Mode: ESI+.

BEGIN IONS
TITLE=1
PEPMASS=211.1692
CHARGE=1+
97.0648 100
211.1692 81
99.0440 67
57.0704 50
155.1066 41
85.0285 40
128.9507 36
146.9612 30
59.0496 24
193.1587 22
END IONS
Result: The ion is C13H23O2+. Estimated probability 1.00. Elutes at 2.5 min.
Peak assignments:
  211.1692 C13H23O2+ (precursor)
  193.1587 C13H21O+ (H2O lost)
  155.1066 C9H15O2+ (C4H8 lost)
  99.0440 C5H7O2+
  97.0648 C6H9O+
  85.0285 C4H5O2+
  59.0496 C3H7O+
  57.0704 C4H9+

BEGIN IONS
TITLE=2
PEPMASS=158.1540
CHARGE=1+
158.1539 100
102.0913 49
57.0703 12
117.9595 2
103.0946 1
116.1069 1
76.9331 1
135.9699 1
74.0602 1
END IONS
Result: Likely formula C9H19NO ([M+H]+, ion C9H20NO+). Estimated probability 0.98. Elutes at 2.3 min.
Peak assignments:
  158.1539 C9H20NO+ (precursor)
  102.0913 C5H12NO+ (C4H8 lost)
  57.0703 C4H9+

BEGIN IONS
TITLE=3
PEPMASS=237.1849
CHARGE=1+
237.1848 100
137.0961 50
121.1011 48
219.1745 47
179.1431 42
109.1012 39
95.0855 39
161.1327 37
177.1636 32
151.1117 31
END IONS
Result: The ion is C15H25O2+. Estimated probability 1.00. Elutes at 2.4 min.
Peak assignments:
  237.1848 C15H25O2+ (precursor)
  219.1745 C15H23O+ (H2O lost)
  179.1431 C12H19O+ (C3H6O lost)
  177.1636 C13H21+ (C2H4O2 lost)
  161.1327 C12H17+ (C3H8O2 lost)
  151.1117 C10H15O+ (C5H10O lost)
  137.0961 C9H13O+
  121.1011 C9H13+
  109.1012 C8H13+
  95.0855 C7H11+

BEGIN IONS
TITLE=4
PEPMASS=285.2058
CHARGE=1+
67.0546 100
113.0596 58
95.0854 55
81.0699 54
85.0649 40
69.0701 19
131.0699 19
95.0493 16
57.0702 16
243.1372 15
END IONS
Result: The ion is C16H29O4+. Estimated probability 1.00. Elutes at 2.5 min.
Peak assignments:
  131.0699 C6H11O3+
  113.0596 C6H9O2+
  95.0854 C7H11+
  95.0493 C6H7O+
  85.0649 C5H9O+
  81.0699 C6H9+
  69.0701 C5H9+
  67.0546 C5H7+
  57.0702 C4H9+

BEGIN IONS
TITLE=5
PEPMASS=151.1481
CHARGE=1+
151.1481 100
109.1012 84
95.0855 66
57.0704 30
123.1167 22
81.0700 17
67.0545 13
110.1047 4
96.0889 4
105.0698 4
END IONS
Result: The ion is C11H19+. Estimated probability 1.00. Elutes at 2.3 min.
Peak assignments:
  151.1481 C11H19+ (precursor)
  123.1167 C9H15+ (C2H4 lost)
  109.1012 C8H13+ (C3H6 lost)
  95.0855 C7H11+ (C4H8 lost)
  81.0700 C6H9+ (C5H10 lost)
  67.0545 C5H7+ (C6H12 lost)
  57.0704 C4H9+ (C7H10 lost)

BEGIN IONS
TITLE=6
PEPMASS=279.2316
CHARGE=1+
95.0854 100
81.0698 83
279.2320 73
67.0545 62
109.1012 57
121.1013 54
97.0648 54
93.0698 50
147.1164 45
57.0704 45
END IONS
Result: The ion is C18H31O2+. Class: Fatty Acyls. Estimated probability 1.00. Elutes at 2.2 min.
Peak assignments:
  279.2320 C18H31O2+ (precursor)
  147.1164 C11H15+
  121.1013 C9H13+
  109.1012 C8H13+
  97.0648 C6H9O+
  95.0854 C7H11+
  93.0698 C7H9+
  81.0698 C6H9+
  67.0545 C5H7+
  57.0704 C4H9+

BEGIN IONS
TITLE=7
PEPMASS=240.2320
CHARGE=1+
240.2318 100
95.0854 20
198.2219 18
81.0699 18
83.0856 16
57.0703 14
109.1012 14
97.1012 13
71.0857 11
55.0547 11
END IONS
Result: The ion is C15H30NO+. Estimated probability 0.98. Elutes at 2.3 min.
Peak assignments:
  240.2318 C15H30NO+ (precursor)
  198.2219 C13H28N+ (C2H2O lost)
  109.1012 C8H13+
  97.1012 C7H13+
  95.0854 C7H11+
  83.0856 C6H11+
  81.0699 C6H9+
  71.0857 C5H11+
  57.0703 C4H9+
  55.0547 C4H7+

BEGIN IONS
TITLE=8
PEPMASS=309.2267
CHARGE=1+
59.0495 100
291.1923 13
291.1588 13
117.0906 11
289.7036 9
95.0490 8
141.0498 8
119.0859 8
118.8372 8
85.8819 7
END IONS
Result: Likely formula C15H32O6 ([M+H]+, ion C15H33O6+). Class: Organooxygen compounds. Estimated probability 0.94. Elutes at 2.1 min.
Peak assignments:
  119.0859 C9H11+
  117.0906 C6H13O2+
  95.0490 C6H7O+
  59.0495 C3H7O+
Candidates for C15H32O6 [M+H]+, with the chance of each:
  PPG (5), CC(O)COC(C)COC(C)COC(C)COC(C)CO: 0.28
  CC(O)COCC(C)OC(C)COCC(C)OC(C)CO: 0.08
  CC(O)COC(C)COCC(C)OCC(C)OCC(C)O: 0.04
  OCCCOCCCOCCCOCCCOCCCO: 0.03
  other: 0.57

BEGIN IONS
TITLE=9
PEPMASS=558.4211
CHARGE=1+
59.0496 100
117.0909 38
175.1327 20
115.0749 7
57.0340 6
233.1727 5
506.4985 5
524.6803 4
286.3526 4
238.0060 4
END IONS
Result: PPG (9), CC(O)COC(C)COC(C)COC(C)COC(C)COC(C)COC(C)COC(C)COC(C)CO; C27H56O10, [M+NH4]+. No standard was run. Estimated probability 0.96. Elutes at 2.3 min.
Peak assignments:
  175.1327 C9H19O3+
  117.0909 C6H13O2+
  115.0749 C6H11O2+
  59.0496 C3H7O+
  57.0340 C3H5O+
Candidates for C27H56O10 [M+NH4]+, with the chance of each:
  PPG (9), CC(O)COC(C)COC(C)COC(C)COC(C)COC(C)COC(C)COC(C)COC(C)CO: 0.96
  other: 0.04

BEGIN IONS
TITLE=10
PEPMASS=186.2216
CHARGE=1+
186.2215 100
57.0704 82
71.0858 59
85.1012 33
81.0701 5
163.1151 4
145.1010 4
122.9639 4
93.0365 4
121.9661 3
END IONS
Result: The ion is C12H28N+. Class: Organonitrogen compounds. Estimated probability 1.00. Elutes at 2.3 min.
Peak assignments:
  186.2215 C12H28N+ (precursor)
  85.1012 C6H13+
  71.0858 C5H11+
  57.0704 C4H9+

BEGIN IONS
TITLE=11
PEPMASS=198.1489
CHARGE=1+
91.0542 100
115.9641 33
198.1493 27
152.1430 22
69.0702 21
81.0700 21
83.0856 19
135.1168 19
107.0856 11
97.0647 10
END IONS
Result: The ion is C11H20NO2+. Estimated probability 0.96. Elutes at 2.1 min.
Peak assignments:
  198.1493 C11H20NO2+ (precursor)
  152.1430 C10H18N+ (CH2O2 lost)
  135.1168 C10H15+ (CH5NO2 lost)
  107.0856 C8H11+ (C3H9NO2 lost)
  97.0647 C6H9O+
  91.0542 C7H7+
  83.0856 C6H11+
  81.0700 C6H9+
  69.0702 C5H9+

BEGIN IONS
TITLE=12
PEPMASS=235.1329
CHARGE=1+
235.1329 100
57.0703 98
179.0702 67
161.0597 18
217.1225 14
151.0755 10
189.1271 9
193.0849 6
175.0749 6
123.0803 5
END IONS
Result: The ion is C14H19O3+. Estimated probability 1.00. Elutes at 2.4 min.
Peak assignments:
  235.1329 C14H19O3+ (precursor)
  217.1225 C14H17O2+ (H2O lost)
  193.0849 C11H13O3+ (C3H6 lost)
  189.1271 C13H17O+ (CH2O2 lost)
  179.0702 C10H11O3+ (C4H8 lost)
  175.0749 C11H11O2+ (C3H8O lost)
  161.0597 C10H9O2+ (C4H10O lost)
  151.0755 C9H11O2+ (C5H8O lost)
  123.0803 C8H11O+
  57.0703 C4H9+

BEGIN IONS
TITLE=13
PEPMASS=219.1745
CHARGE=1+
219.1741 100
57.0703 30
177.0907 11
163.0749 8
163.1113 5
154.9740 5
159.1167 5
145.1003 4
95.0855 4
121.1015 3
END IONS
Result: The ion is C15H23O+. Estimated probability 0.97. Elutes at 2.2 min.
Peak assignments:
  219.1741 C15H23O+ (precursor)
  163.1113 C11H15O+ (C4H8 lost)
  159.1167 C12H15+ (C3H8O lost)
  145.1003 C11H13+ (C4H10O lost)
  121.1015 C9H13+ (C6H10O lost)
  95.0855 C7H11+
  57.0703 C4H9+

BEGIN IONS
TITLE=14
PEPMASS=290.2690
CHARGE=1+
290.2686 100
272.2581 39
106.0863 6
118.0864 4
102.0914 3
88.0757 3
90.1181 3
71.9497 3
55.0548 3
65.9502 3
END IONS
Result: Likely formula C16H35NO3 ([M+H]+, ion C16H36NO3+). Estimated probability 0.94. Elutes at 2.1 min.
Peak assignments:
  290.2686 C16H36NO3+ (precursor)
  272.2581 C16H34NO2+ (H2O lost)
  118.0864 C5H12NO2+
  106.0863 C4H12NO2+
  102.0914 C5H12NO+
  88.0757 C4H10NO+
  55.0548 C4H7+
Candidates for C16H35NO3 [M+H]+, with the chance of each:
  1-[bis(2-hydroxyethyl)amino]dodecan-2-ol, CCCCCCCCCCC(O)CN(CCO)CCO: 0.14
  other: 0.86

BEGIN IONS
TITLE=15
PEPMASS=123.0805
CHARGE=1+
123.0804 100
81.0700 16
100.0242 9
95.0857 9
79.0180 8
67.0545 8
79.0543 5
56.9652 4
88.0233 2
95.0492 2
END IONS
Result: Likely formula C8H10O ([M+H]+, ion C8H11O+). Estimated probability 0.96. Elutes at 2.0 min.
Peak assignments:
  123.0804 C8H11O+ (precursor)
  95.0857 C7H11+ (CO lost)
  95.0492 C6H7O+ (C2H4 lost)
  81.0700 C6H9+ (C2H2O lost)
  79.0543 C6H7+ (C2H4O lost)
  79.0180 C5H3O+ (C3H8 lost)
  67.0545 C5H7+ (C3H4O lost)
Candidates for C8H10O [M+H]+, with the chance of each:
  4-Ethylphenol, CCc1ccc(O)cc1: 0.13
  1-Phenylethanol, CC(O)c1ccccc1: 0.05
  2-Methylbenzyl alcohol, Cc1ccccc1CO: 0.04
  2,6-Xylenol, Cc1cccc(C)c1O: 0.03
  other: 0.75

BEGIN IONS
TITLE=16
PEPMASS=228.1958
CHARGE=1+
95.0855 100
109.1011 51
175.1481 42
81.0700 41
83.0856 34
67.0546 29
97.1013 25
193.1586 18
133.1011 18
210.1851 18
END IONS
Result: The ion is C13H26NO2+. Estimated probability 1.00. Elutes at 2.3 min.
Peak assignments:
  210.1851 C13H24NO+ (H2O lost)
  193.1586 C13H21O+ (H2O + NH3 lost)
  175.1481 C13H19+ (2 H2O + NH3 lost)
  133.1011 C10H13+ (C3H13NO2 lost)
  109.1011 C8H13+
  97.1013 C7H13+
  95.0855 C7H11+
  83.0856 C6H11+
  81.0700 C6H9+
  67.0546 C5H7+

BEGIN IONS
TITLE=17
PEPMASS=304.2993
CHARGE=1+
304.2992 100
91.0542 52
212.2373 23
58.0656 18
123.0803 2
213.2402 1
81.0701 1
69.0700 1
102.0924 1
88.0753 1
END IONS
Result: The ion is C21H38N+. Estimated probability 1.00. Elutes at 2.5 min.
Peak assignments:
  304.2992 C21H38N+ (precursor)
  212.2373 C14H30N+ (C7H8 lost)
  91.0542 C7H7+
  58.0656 C3H8N+

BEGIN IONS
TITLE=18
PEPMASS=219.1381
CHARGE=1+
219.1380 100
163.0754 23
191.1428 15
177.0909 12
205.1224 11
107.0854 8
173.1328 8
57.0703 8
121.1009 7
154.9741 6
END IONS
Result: The ion is C14H19O2+. Estimated probability 0.99. Elutes at 2.4 min.
Peak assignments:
  219.1380 C14H19O2+ (precursor)
  205.1224 C13H17O2+ (CH2 lost)
  191.1428 C13H19O+ (CO lost)
  177.0909 C11H13O2+ (C3H6 lost)
  173.1328 C13H17+ (CH2O2 lost)
  163.0754 C10H11O2+ (C4H8 lost)
  121.1009 C9H13+ (C5H6O2 lost)
  107.0854 C8H11+
  57.0703 C4H9+

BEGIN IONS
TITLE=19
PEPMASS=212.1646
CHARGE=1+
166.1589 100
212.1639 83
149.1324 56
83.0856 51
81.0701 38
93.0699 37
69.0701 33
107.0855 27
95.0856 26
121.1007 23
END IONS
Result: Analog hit: Dodecanedioic acid | O=C(O)CCCCCCCCCCC(=O)O | [M+H-H2O]+ | delta -0.9840 | +HN -O. Ion formula C12H22NO2+. Most simply O replaced by NH (such as acid to amide), position undetermined. The formula is firmer than the structure. Elutes at 2.2 min.
Peak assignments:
  212.1639 C12H22NO2+ (precursor)
  166.1589 C11H20N+ (CH2O2 lost)
  149.1324 C11H17+ (CH5NO2 lost)
  121.1007 C9H13+ (C3H9NO2 lost)
  107.0855 C8H11+
  95.0856 C7H11+
  93.0699 C7H9+
  83.0856 C6H11+
  81.0701 C6H9+
  69.0701 C5H9+

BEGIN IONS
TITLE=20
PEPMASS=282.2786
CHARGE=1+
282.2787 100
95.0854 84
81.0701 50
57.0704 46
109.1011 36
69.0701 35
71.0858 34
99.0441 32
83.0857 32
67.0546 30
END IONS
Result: The ion is C18H36NO+. Estimated probability 1.00. Elutes at 2.4 min.
Peak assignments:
  282.2787 C18H36NO+ (precursor)
  109.1011 C8H13+
  95.0854 C7H11+
  83.0857 C6H11+
  81.0701 C6H9+
  71.0858 C5H11+
  69.0701 C5H9+
  67.0546 C5H7+
  57.0704 C4H9+

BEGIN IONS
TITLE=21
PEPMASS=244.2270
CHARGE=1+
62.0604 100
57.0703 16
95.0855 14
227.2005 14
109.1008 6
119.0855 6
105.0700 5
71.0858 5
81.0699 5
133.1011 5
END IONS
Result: Neutral formula C14H29NO2 ([M+H]+); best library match N-lauroylethanolamine, SMILES CCCCCCCCCCCC(=O)NCCO. The spectrum does not place double bonds or branches. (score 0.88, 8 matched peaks). Elutes at 2.5 min.
Peak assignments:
  227.2005 C14H27O2+ (NH3 lost)
  109.1008 C8H13+
  95.0855 C7H11+
  81.0699 C6H9+
  71.0858 C5H11+
  62.0604 C2H8NO+
  57.0703 C4H9+

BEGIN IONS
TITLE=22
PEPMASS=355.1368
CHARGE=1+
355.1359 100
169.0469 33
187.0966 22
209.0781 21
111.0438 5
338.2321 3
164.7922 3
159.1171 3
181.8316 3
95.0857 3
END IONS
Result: Likely formula C15H24O8 ([M+Na]+, ion C15H24NaO8+). Estimated probability 0.96. Elutes at 2.1 min.
Peak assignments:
  355.1359 C15H24NaO8+ (precursor)
  209.0781 C9H14NaO4+
  187.0966 C9H15O4+
  169.0469 C6H10NaO4+
  159.1171 C12H15+
  111.0438 C6H7O2+
  95.0857 C7H11+
Candidates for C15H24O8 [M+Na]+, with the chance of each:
  6-[2-(5-carboxypentanoyloxy)propoxy]-6-oxohexanoic acid, CC(COC(=O)CCCCC(=O)O)OC(=O)CCCCC(=O)O: 0.50
  6-[3-(5-carboxypentanoyloxy)propoxy]-6-oxohexanoic acid, O=C(O)CCCCC(=O)OCCCOC(=O)CCCCC(=O)O: 0.08
  6-[1-(5-carboxypentanoyloxy)propoxy]-6-oxohexanoic acid, CCC(OC(=O)CCCCC(=O)O)OC(=O)CCCCC(=O)O: 0.04
  other: 0.38

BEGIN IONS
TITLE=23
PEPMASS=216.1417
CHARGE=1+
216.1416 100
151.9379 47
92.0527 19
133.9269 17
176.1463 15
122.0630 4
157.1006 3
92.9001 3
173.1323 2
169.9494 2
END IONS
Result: No confident match or formula. Elutes at 2.1 min.

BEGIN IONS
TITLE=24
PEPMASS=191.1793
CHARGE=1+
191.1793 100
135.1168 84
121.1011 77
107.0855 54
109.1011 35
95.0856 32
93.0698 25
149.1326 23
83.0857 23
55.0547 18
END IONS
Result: The ion is C14H23+. Estimated probability 1.00. Elutes at 2.5 min.
Peak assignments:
  191.1793 C14H23+ (precursor)
  149.1326 C11H17+ (C3H6 lost)
  135.1168 C10H15+ (C4H8 lost)
  121.1011 C9H13+ (C5H10 lost)
  109.1011 C8H13+ (C6H10 lost)
  107.0855 C8H11+ (C6H12 lost)
  95.0856 C7H11+ (C7H12 lost)
  93.0698 C7H9+ (C7H14 lost)
  83.0857 C6H11+
  55.0547 C4H7+

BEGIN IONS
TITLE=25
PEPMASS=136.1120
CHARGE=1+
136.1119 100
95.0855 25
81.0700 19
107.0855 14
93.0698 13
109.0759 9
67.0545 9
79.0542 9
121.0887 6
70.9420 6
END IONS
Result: The ion is C9H14N+. Estimated probability 1.00. Elutes at 2.5 min.
Peak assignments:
  136.1119 C9H14N+ (precursor)
  121.0887 C8H11N+•
  107.0855 C8H11+ (CH3N lost)
  95.0855 C7H11+ (C2H3N lost)
  93.0698 C7H9+ (C2H5N lost)
  81.0700 C6H9+ (C3H5N lost)
  79.0542 C6H7+ (C3H7N lost)
  67.0545 C5H7+ (C4H7N lost)

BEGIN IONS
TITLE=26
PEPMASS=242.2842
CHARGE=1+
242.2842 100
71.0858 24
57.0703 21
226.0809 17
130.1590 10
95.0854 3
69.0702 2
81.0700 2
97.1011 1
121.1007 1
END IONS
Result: The ion is C16H36N+. Estimated probability 1.00. Elutes at 2.4 min.
Peak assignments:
  242.2842 C16H36N+ (precursor)
  130.1590 C8H20N+
  71.0858 C5H11+
  69.0702 C5H9+
  57.0703 C4H9+

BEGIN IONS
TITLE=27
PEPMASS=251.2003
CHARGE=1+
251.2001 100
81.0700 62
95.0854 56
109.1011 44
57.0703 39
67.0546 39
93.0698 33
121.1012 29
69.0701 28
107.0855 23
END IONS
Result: The ion is C16H27O2+. Estimated probability 1.00. Elutes at 2.3 min.
Peak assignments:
  251.2001 C16H27O2+ (precursor)
  121.1012 C9H13+
  109.1011 C8H13+
  107.0855 C8H11+
  95.0854 C7H11+
  93.0698 C7H9+
  81.0700 C6H9+
  69.0701 C5H9+
  67.0546 C5H7+
  57.0703 C4H9+

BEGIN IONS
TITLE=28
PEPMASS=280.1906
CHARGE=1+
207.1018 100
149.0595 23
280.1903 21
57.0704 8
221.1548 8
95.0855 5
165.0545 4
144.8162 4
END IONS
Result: The ion is C16H26NO3+. Estimated probability 1.00. Elutes at 2.1 min.
Peak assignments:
  280.1903 C16H26NO3+ (precursor)
  207.1018 C12H15O3+ (C4H11N lost)
  165.0545 C9H9O3+
  149.0595 C9H9O2+
  95.0855 C7H11+
  57.0704 C4H9+

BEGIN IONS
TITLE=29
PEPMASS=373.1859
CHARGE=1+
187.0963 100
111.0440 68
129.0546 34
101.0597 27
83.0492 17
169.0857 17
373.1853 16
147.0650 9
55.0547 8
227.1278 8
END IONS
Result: The ion is C18H29O8+. Estimated probability 0.96. Elutes at 2.2 min.
Peak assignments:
  373.1853 C18H29O8+ (precursor)
  227.1278 C12H19O4+
  187.0963 C9H15O4+
  169.0857 C9H13O3+
  147.0650 C6H11O4+
  129.0546 C6H9O3+
  111.0440 C6H7O2+
  101.0597 C5H9O2+
  83.0492 C5H7O+
  55.0547 C4H7+

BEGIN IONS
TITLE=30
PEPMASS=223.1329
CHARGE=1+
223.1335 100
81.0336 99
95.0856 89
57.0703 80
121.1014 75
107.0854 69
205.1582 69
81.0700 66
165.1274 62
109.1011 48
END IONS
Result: The ion is C13H19O3+. Estimated probability 0.96. Elutes at 2.3 min.
Peak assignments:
  223.1335 C13H19O3+ (precursor)
  165.1274 C11H17O+ (C2H2O2 lost)
  121.1014 C9H13+
  109.1011 C8H13+
  107.0854 C8H11+
  95.0856 C7H11+
  81.0700 C6H9+
  81.0336 C5H5O+
  57.0703 C4H9+

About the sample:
Acquired on: Q Exactive
Study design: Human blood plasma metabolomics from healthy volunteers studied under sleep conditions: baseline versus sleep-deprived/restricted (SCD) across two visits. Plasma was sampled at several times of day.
Method: C18 positive mode Q Exactive
Run type: blank
Title: ONR Primary - Human-Plasma
